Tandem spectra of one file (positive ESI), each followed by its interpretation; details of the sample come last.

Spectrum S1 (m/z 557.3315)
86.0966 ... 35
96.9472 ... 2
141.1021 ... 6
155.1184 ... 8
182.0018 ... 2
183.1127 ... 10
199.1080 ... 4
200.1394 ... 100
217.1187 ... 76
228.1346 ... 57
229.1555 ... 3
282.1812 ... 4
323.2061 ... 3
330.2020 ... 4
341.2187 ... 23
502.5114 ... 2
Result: Likely formula C25H44N6O8 ([M+H]+, ion C25H45N6O8+). Elutes at 2.3 min.
Assigned peaks: 330.2020 C15H28N3O5+; 282.1812 C14H24N3O3+; 228.1346 C10H18N3O3+; 200.1394 C9H18N3O2+; 199.1080 C9H15N2O3+; 183.1127 C9H15N2O2+; 155.1184 C8H15N2O+; 141.1021 C7H13N2O+; 86.0966 C5H12N+

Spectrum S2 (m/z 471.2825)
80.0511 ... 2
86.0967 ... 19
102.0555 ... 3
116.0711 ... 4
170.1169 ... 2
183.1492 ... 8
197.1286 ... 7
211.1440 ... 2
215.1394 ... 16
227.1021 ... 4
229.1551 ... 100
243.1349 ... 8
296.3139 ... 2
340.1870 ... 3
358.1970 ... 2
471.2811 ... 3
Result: The ion is C22H39N4O7+. Elutes at 2.6 min.
Assigned peaks: 471.2811 C22H39N4O7+ precursor; 243.1349 C11H19N2O4+; 229.1551 C11H21N2O3+; 227.1021 C10H15N2O4+; 215.1394 C10H19N2O3+; 197.1286 C10H17N2O2+; 183.1492 C10H19N2O+; 116.0711 C5H10NO2+; 86.0967 C5H12N+

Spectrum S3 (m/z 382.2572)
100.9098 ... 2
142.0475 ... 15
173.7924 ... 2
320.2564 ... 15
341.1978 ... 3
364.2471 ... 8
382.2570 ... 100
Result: Likely formula C19H37NO5 ([M+Na]+, ion C19H37NNaO5+). Class: Carboxylic acids and derivatives. Elutes at 4.2 min.
Assigned peaks: 382.2570 C19H37NNaO5+ precursor; 364.2471 C19H35NNaO4+ (H2O lost); 320.2564 C18H35NNaO2+ (CH2O3 lost); 142.0475 C4H9NNaO3+
Structure candidates for C19H37NO5 [M+Na]+, most likely first: 0.14 CCCCCCCCCCCCC(O)CC(=O)NC(C(=O)O)C(C)O (in silico); 0.86 not listed

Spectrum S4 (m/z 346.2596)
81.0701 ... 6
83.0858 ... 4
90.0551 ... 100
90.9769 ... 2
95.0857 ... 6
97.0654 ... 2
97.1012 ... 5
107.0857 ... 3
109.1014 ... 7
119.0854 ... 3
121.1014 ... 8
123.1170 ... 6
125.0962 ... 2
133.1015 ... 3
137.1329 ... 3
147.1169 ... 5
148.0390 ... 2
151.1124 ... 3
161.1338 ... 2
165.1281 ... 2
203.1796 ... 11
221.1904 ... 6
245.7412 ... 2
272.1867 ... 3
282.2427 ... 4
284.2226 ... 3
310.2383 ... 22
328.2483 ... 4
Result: Likely formula C18H35NO5 ([M+H]+, ion C18H36NO5+). Elutes at 3.5 min.
Assigned peaks: 310.2383 C18H32NO3+ (2 H2O lost); 221.1904 C15H25O+; 203.1796 C15H23+; 147.1169 C11H15+; 123.1170 C9H15+; 121.1014 C9H13+; 109.1014 C8H13+; 97.1012 C7H13+; 95.0857 C7H11+; 90.0551 C3H8NO2+; 83.0858 C6H11+; 81.0701 C6H9+

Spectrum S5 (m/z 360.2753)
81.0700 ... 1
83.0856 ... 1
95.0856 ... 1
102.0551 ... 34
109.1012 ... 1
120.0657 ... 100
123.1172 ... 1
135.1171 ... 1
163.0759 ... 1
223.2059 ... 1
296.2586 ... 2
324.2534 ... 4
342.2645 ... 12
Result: Likely formula C19H37NO5 ([M+H]+, ion C19H38NO5+). Elutes at 4.2 min.
Assigned peaks: 342.2645 C19H36NO4+ (H2O lost); 324.2534 C19H34NO3+ (2 H2O lost); 120.0657 C4H10NO3+; 102.0551 C4H8NO2+
Structure candidates for C19H37NO5 [M+H]+, most likely first: 0.09 CC(O)C(NC(=O)CCCCCCCCCCCCCCO)C(=O)O (in silico); 0.05 CCCCCCCCCCCCC(O)CC(=O)NC(C(=O)O)C(C)O (in silico); 0.03 4-hydroxy-2-(3-hydroxypentadecanoylamino)butanoic acid, CCCCCCCCCCCCC(O)CC(=O)NC(CCO)C(=O)O (in silico); 0.83 not listed

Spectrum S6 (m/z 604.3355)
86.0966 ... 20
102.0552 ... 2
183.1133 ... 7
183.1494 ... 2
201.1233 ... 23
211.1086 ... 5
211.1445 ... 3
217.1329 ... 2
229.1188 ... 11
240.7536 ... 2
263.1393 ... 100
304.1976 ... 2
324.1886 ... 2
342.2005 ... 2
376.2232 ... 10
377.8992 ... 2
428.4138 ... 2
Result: Likely formula C30H45N5O8 ([M+H]+, ion C30H46N5O8+). Elutes at 3.0 min.
Assigned peaks: 376.2232 C20H30N3O4+; 263.1393 C14H19N2O3+; 229.1188 C10H17N2O4+; 211.1086 C10H15N2O3+; 201.1233 C9H17N2O3+; 183.1133 C9H15N2O2+; 86.0966 C5H12N+
Structure candidates for C30H45N5O8 [M+H]+, most likely first: 0.14 CC(C)CC(NC(=O)C(NC(=O)C(N)CCC(=O)O)C(C)C)C(=O)N1CCCC1C(=O)NC(Cc1ccccc1)C(=O)O (in silico); 0.07 CCC(C)C(NC(=O)C(NC(=O)C(N)CCC(=O)O)C(C)C)C(=O)N1CCCC1C(=O)NC(Cc1ccccc1)C(=O)O (in silico); 0.79 not listed

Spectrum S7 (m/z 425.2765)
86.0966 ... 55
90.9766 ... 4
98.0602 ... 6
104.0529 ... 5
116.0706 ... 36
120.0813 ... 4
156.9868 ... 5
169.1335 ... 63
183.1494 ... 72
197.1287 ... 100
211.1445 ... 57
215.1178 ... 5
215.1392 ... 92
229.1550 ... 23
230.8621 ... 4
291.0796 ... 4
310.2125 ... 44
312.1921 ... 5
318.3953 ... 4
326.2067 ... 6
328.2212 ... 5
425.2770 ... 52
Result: Likely formula C21H36N4O5 ([M+H]+, ion C21H37N4O5+). Elutes at 2.3 min.
Assigned peaks: 425.2770 C21H37N4O5+ precursor; 326.2067 C16H28N3O4+ (C5H9NO lost); 312.1921 C15H26N3O4+; 310.2125 C16H28N3O3+; 229.1550 C11H21N2O3+; 215.1392 C10H19N2O3+; 215.1178 C13H15N2O+; 211.1445 C11H19N2O2+; 197.1287 C10H17N2O2+; 183.1494 C10H19N2O+; 169.1335 C9H17N2O+; 120.0813 C8H10N+; 116.0706 C5H10NO2+; 98.0602 C5H8NO+; 86.0966 C5H12N+
Structure candidates for C21H36N4O5 [M+H]+, most likely first: 0.14 CC(C)CC(N)C(=O)N1CCCC1C(=O)NC(C(=O)N1CCCC1C(=O)O)C(C)C (in silico); 0.04 CCC(C)C(N)C(=O)N1CCCC1C(=O)NC(C(=O)N1CCCC1C(=O)O)C(C)C (in silico); 0.82 not listed

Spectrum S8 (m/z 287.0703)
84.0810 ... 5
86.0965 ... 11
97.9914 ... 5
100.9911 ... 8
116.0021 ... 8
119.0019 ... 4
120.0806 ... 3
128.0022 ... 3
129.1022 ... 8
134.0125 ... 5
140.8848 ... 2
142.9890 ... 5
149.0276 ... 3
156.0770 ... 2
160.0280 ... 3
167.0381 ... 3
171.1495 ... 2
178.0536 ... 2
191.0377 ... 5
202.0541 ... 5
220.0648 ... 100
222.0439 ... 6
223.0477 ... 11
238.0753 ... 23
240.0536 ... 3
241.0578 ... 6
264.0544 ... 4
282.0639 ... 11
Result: No confident match or formula. Elutes at 2.3 min.

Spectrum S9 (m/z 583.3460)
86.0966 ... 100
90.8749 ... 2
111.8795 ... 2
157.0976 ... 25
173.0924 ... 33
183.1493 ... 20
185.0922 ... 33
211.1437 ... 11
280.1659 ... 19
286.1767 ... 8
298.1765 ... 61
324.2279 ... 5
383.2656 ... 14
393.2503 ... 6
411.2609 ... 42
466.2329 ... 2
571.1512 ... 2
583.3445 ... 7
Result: Likely formula C27H46N6O8 ([M+H]+, ion C27H47N6O8+). Elutes at 2.4 min.
Assigned peaks: 583.3445 C27H47N6O8+ precursor; 411.2609 C20H35N4O5+; 324.2279 C17H30N3O3+; 298.1765 C14H24N3O4+; 286.1767 C13H24N3O4+; 280.1659 C14H22N3O3+; 211.1437 C11H19N2O2+; 185.0922 C8H13N2O3+; 183.1493 C10H19N2O+; 173.0924 C7H13N2O3+; 157.0976 C7H13N2O2+; 86.0966 C5H12N+

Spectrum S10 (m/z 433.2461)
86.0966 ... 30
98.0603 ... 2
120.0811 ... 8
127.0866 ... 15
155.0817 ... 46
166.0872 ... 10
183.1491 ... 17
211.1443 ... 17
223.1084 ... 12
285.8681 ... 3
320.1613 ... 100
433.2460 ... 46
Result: Likely formula C22H32N4O5 ([M+H]+, ion C22H33N4O5+). Elutes at 2.6 min.
Assigned peaks: 433.2460 C22H33N4O5+ precursor; 320.1613 C16H22N3O4+; 223.1084 C11H15N2O3+; 211.1443 C11H19N2O2+; 183.1491 C10H19N2O+; 166.0872 C9H12NO2+; 155.0817 C7H11N2O2+; 127.0866 C6H11N2O+; 120.0811 C8H10N+; 86.0966 C5H12N+

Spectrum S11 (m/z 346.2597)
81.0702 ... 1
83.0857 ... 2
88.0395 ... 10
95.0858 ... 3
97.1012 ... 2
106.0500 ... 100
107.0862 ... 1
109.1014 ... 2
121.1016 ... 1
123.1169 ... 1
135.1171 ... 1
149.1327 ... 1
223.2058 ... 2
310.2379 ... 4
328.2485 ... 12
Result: Likely formula C18H35NO5 ([M+H]+, ion C18H36NO5+). Elutes at 4.0 min.
Assigned peaks: 328.2485 C18H34NO4+ (H2O lost); 106.0500 C3H8NO3+; 88.0395 C3H6NO2+

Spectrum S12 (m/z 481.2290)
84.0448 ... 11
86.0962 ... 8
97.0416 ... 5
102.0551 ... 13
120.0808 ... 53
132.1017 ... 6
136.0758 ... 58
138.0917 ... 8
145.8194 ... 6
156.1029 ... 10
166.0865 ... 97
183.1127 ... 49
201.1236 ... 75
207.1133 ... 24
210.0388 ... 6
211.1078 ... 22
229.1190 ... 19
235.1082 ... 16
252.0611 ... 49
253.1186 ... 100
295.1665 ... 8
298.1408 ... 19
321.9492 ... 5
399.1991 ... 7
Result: Likely formula C22H32N4O8 ([M+H]+, ion C22H33N4O8+). Class: Polypeptides. Elutes at 2.3 min.
Assigned peaks: 298.1408 C13H20N3O5+; 295.1665 C15H23N2O4+; 253.1186 C12H17N2O4+; 252.0611 C10H10N3O5+; 235.1082 C12H15N2O3+; 229.1190 C10H17N2O4+; 211.1078 C10H15N2O3+; 207.1133 C11H15N2O2+; 201.1236 C9H17N2O3+; 183.1127 C9H15N2O2+; 166.0865 C9H12NO2+; 156.1029 C8H14NO2+; 138.0917 C8H12NO+; 136.0758 C8H10NO+; 132.1017 C6H14NO2+; 120.0808 C8H10N+; 102.0551 C4H8NO2+; 86.0962 C5H12N+; 84.0448 C4H6NO+
Structure candidates for C22H32N4O8 [M+H]+, most likely first: 0.19 CC(C)C(NC(=O)C(N)CCC(=O)O)C(=O)NC(CO)C(=O)NC(Cc1ccccc1)C(=O)O (in silico); 0.81 not listed

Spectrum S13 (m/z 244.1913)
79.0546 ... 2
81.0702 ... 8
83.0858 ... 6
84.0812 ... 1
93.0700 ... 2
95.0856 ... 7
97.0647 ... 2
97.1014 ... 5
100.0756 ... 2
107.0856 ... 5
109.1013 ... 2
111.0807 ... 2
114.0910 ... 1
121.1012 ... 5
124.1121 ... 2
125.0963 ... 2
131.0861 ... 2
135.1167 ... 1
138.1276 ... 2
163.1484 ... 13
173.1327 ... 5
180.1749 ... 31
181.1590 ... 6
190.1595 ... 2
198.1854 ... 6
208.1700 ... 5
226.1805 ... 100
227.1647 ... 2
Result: Likely formula C13H25NO3 ([M+H]+, ion C13H26NO3+). Elutes at 3.7 min.
Assigned peaks: 226.1805 C13H24NO2+ (H2O lost); 208.1700 C13H22NO+ (2 H2O lost); 198.1854 C12H24NO+ (CH2O2 lost); 181.1590 C12H21O+ (CH5NO2 lost); 180.1749 C12H22N+ (CH2O2 + H2O lost); 173.1327 C13H17+ (H9NO3 lost); 163.1484 C12H19+ (CH7NO3 lost); 121.1012 C9H13+; 107.0856 C8H11+; 97.1014 C7H13+; 95.0856 C7H11+; 83.0858 C6H11+; 81.0702 C6H9+
Structure candidates for C13H25NO3 [M+H]+, most likely first: 0.21 13-amino-13-oxotridecanoic acid, NC(=O)CCCCCCCCCCCC(=O)O (in silico); 0.79 not listed

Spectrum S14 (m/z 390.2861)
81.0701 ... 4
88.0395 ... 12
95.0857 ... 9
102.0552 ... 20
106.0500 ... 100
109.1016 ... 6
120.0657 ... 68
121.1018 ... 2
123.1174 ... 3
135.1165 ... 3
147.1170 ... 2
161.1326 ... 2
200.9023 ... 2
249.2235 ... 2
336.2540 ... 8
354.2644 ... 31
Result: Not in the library, but it fragments like Thr-C16:0 (CCCCCCCCCCCCCCCC(=O)NC(C(=O)O)C(C)O) offset by +31.9898 = +O2. Formula C20H39NO6, [M+H]+. Suggests two more oxygens. The scaffold is a hypothesis. Elutes at 3.5 min.
Assigned peaks: 123.1174 C9H15+; 120.0657 C4H10NO3+; 109.1016 C8H13+; 106.0500 C3H8NO3+; 102.0552 C4H8NO2+; 95.0857 C7H11+; 88.0395 C3H6NO2+; 81.0701 C6H9+

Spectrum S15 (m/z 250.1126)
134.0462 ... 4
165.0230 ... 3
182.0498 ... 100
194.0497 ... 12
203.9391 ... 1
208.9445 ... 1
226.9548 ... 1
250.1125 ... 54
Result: The ion is C11H16N5S+. Elutes at 3.7 min.
Assigned peaks: 250.1125 C11H16N5S+ precursor; 194.0497 C7H8N5S+ (C4H8 lost); 182.0498 C6H8N5S+ (C5H8 lost); 134.0462 C5H4N5+

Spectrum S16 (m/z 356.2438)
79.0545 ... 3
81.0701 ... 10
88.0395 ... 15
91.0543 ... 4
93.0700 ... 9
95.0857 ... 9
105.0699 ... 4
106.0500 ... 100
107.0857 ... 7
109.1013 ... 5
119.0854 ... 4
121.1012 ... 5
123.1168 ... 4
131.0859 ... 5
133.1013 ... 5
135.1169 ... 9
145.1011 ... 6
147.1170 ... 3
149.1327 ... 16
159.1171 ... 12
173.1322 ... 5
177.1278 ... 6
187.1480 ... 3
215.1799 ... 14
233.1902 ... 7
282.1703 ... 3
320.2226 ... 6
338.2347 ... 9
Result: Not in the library, but it fragments like FA 16:1 amide of serine offset by +13.9793 = +O -H2. Formula C19H33NO5, [M+H]+. The scaffold is a hypothesis. Elutes at 3.2 min.
Assigned peaks: 338.2347 C19H32NO4+ (H2O lost); 233.1902 C16H25O+; 177.1278 C12H17O+; 149.1327 C11H17+; 135.1169 C10H15+; 123.1168 C9H15+; 121.1012 C9H13+; 109.1013 C8H13+; 107.0857 C8H11+; 106.0500 C3H8NO3+; 95.0857 C7H11+; 93.0700 C7H9+; 91.0543 C7H7+; 88.0395 C3H6NO2+; 81.0701 C6H9+; 79.0545 C6H7+

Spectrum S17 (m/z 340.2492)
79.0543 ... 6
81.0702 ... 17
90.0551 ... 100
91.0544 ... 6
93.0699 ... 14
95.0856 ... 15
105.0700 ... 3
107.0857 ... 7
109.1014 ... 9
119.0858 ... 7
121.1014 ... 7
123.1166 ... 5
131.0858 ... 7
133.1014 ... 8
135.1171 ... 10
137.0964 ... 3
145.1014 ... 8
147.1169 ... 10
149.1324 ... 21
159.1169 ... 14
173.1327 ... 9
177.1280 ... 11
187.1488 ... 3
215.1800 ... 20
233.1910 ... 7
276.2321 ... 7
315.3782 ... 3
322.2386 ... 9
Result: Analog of FA 17:2 amide of alanine; mass difference +1.9793, +O -CH2. That gives C19H33NO4 ([M+H]+). The link is tentative. Elutes at 3.5 min.
Assigned peaks: 233.1910 C16H25O+; 177.1280 C12H17O+; 149.1324 C11H17+; 147.1169 C11H15+; 137.0964 C9H13O+; 135.1171 C10H15+; 133.1014 C10H13+; 123.1166 C9H15+; 121.1014 C9H13+; 119.0858 C9H11+; 109.1014 C8H13+; 107.0857 C8H11+; 105.0700 C8H9+; 95.0856 C7H11+; 93.0699 C7H9+; 91.0544 C7H7+; 90.0551 C3H8NO2+; 81.0702 C6H9+; 79.0543 C6H7+

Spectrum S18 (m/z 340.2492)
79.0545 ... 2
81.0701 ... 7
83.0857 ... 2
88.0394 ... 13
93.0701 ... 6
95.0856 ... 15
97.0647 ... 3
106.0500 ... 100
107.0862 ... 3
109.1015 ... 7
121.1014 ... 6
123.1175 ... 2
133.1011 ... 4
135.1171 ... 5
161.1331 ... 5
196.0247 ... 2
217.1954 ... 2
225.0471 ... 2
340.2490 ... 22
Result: The ion is C19H34NO4+. Class: Carboxylic acids and derivatives. Elutes at 4.1 min.
Assigned peaks: 340.2490 C19H34NO4+ precursor; 161.1331 C12H17+; 135.1171 C10H15+; 121.1014 C9H13+; 109.1015 C8H13+; 106.0500 C3H8NO3+; 95.0856 C7H11+; 93.0701 C7H9+; 88.0394 C3H6NO2+; 81.0701 C6H9+

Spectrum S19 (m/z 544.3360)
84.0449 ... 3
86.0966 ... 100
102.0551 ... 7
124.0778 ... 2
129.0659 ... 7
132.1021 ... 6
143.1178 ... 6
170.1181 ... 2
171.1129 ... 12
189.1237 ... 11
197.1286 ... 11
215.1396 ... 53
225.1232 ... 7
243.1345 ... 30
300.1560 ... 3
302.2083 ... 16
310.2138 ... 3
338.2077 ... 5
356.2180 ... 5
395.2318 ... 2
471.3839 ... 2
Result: Likely formula C25H45N5O8 ([M+H]+, ion C25H46N5O8+). Class: Polypeptides. Elutes at 2.8 min.
Assigned peaks: 356.2180 C17H30N3O5+; 338.2077 C17H28N3O4+; 302.2083 C14H28N3O4+; 243.1345 C11H19N2O4+; 225.1232 C11H17N2O3+; 215.1396 C10H19N2O3+; 197.1286 C10H17N2O2+; 189.1237 C8H17N2O3+; 171.1129 C8H15N2O2+; 143.1178 C7H15N2O+; 132.1021 C6H14NO2+; 129.0659 C5H9N2O2+; 102.0551 C4H8NO2+; 86.0966 C5H12N+

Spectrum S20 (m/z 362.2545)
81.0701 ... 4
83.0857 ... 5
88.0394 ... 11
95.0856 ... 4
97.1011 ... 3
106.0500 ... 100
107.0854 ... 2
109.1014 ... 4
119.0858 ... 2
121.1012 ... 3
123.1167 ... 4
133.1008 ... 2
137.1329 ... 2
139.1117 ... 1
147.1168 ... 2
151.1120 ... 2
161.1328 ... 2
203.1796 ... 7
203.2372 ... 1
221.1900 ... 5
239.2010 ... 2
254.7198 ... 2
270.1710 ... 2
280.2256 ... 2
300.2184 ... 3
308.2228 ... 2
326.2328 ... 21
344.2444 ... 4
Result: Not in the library, but it fragments like 3-hydroxylauroyl serine (CCCCCCCCCC(O)CC(=O)NC(CO)C(=O)O) offset by +58.0419 = +C3H6O. That gives C18H35NO6 ([M+H]+). The link is tentative. Elutes at 3.2 min.
Assigned peaks: 344.2444 C18H34NO5+ (H2O lost); 326.2328 C18H32NO4+ (2 H2O lost); 239.2010 C15H27O2+; 221.1900 C15H25O+; 151.1120 C10H15O+; 139.1117 C9H15O+; 121.1012 C9H13+; 109.1014 C8H13+; 107.0854 C8H11+; 106.0500 C3H8NO3+; 97.1011 C7H13+; 95.0856 C7H11+; 88.0394 C3H6NO2+; 83.0857 C6H11+; 81.0701 C6H9+

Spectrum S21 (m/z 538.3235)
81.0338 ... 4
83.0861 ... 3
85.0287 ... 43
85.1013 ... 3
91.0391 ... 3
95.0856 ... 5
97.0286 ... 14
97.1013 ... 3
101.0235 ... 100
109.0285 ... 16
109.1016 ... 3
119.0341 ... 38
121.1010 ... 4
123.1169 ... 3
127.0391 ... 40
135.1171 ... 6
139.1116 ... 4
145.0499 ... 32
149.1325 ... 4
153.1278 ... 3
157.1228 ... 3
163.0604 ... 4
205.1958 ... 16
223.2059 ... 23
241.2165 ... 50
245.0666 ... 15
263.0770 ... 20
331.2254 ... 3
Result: Likely formula C25H44O11 ([M+NH4]+, ion C25H48NO11+). Elutes at 4.2 min.
Assigned peaks: 263.0770 C10H15O8+; 245.0666 C10H13O7+; 241.2165 C15H29O2+; 223.2059 C15H27O+; 205.1958 C15H25+; 149.1325 C11H17+; 145.0499 C6H9O4+; 135.1171 C10H15+; 127.0391 C6H7O3+; 119.0341 C4H7O4+; 109.0285 C6H5O2+; 101.0235 C4H5O3+; 97.0286 C5H5O2+; 95.0856 C7H11+; 85.0287 C4H5O2+

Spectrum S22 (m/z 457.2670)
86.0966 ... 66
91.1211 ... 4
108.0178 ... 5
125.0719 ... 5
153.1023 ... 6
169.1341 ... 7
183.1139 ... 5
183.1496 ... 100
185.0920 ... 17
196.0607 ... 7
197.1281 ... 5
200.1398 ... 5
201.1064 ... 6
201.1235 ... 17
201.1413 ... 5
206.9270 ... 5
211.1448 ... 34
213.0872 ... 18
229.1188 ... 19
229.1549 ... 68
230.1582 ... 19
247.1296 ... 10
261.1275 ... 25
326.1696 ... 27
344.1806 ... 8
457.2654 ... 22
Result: Likely formula C21H36N4O7 ([M+H]+, ion C21H37N4O7+). Elutes at 2.5 min.
Assigned peaks: 457.2654 C21H37N4O7+ precursor; 344.1806 C15H26N3O6+; 247.1296 C10H19N2O5+; 229.1549 C11H21N2O3+; 229.1188 C10H17N2O4+; 213.0872 C9H13N2O4+; 211.1448 C11H19N2O2+; 201.1235 C9H17N2O3+; 200.1398 C9H18N3O2+; 197.1281 C10H17N2O2+; 196.0607 C9H10NO4+; 185.0920 C8H13N2O3+; 183.1496 C10H19N2O+; 183.1139 C9H15N2O2+; 169.1341 C9H17N2O+; 153.1023 C8H13N2O+; 125.0719 C6H9N2O+; 86.0966 C5H12N+

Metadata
Source: Bacillus subtilis
Acquired on: Q Exactive
Project: Bacillus-Fungus interaction IV
Tags: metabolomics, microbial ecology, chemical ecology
